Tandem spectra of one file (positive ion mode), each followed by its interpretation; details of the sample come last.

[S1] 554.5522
strong (>30%): 554.5524 [C35H72NO3+ (precursor)] 298.3087 [C19H40NO+] 270.2769 [C17H36NO+] 283.2611 [C18H35O2+]
medium (5-30%): 311.2929 [C20H39O2+] 299.3120 271.2805 312.2963 284.2644
weak (<5%): 506.5308 [C34H68NO+ (CH4O2 lost)] 288.2876 [C17H38NO2+] 316.3193 [C19H42NO2+]
Call: The ion is C35H72NO3+. Estimated probability 0.96. Eluted at 709 s.

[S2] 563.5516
strong (>30%): 282.2772 [C18H36NO+]
medium (5-30%): 265.2504 [C18H33O+] 247.2392 283.2805 266.2540
weak (<5%): 248.2426
Call: The ion is C36H71N2O2+. Class: Fatty Acyls. Estimated probability 1.00. Eluted at 682 s.

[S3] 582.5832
strong (>30%): 582.5842 [C37H76NO3+ (precursor)] 298.3087 [C19H40NO+] 311.2931 [C20H39O2+]
medium (5-30%): 299.3119 312.2962 579.3524
weak (<5%): 316.3198 [C19H42NO2+]
Call: The ion is C37H76NO3+. Estimated probability 0.95. Eluted at 744 s.

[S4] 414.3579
strong (>30%): 311.2927 [C20H39O2+ (C4H9NO2 lost)]
medium (5-30%): 226.0489 118.0809 212.0334 272.0560 312.2969 225.0406 396.3482 [C24H46NO3+ (H2O lost)] 154.9969 349.1712 244.0597 140.9814 239.0557 207.0307 184.0123 169.0169 300.2499 [C17H34NO3+ (C7H14O lost)] 147.1127 258.0389 252.0645 183.0303 350.1730 254.0630 412.3203 170.0205 297.2761 [C19H37O2+ (C5H11NO2 lost)]
weak (<5%): 278.0799 306.0760
Call: The ion is C24H48NO4+. Estimated probability 0.99. Eluted at 575 s.

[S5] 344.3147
strong (>30%): 283.2612 [C18H35O2+ (C2H7NO lost)] 326.3043 [C20H40NO2+ (H2O lost)]
medium (5-30%): 284.2643 340.3567 240.2294 [C15H30NO+ (C5H12O2 lost)] 341.2658 341.3586 340.3916 155.1018 327.3078 341.3958
weak (<5%): 135.1114
Call: The ion is C20H42NO3+. Estimated probability 0.93. Eluted at 628 s.
Candidates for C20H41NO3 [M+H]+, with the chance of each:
  N,N-bis(2-hydroxyethyl)hexadecanamide, CCCCCCCCCCCCCCCC(=O)N(CCO)CCO (0.13)
  none of these (0.87)

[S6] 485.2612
strong (>30%): 243.1306 [C6H19N4O6+] 197.1242 [C5H17N4O4+]
medium (5-30%): 132.0967 198.1281 244.1339 225.1195 [C6H17N4O5+] 245.1122 [C10H17N2O5+]
weak (<5%): 482.2517 353.1347 [C16H21N2O7+ (C6H16N2O lost)] 213.1200 [C5H17N4O5+]
Call: The ion is C22H37N4O8+. Estimated probability 0.98. Eluted at 200 s.

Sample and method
Sample origin: Aspergillus niger
Acquired on: impact II
Study design: Aspergillus niger ATCC 1015 was grown in three different media (YPD, AF6 and EG:JM) to compare its metabolite profiles.
Medium: YPD
Strain: ATCC 1015
Project: Aspergillus niger ATCC 1015 in different media
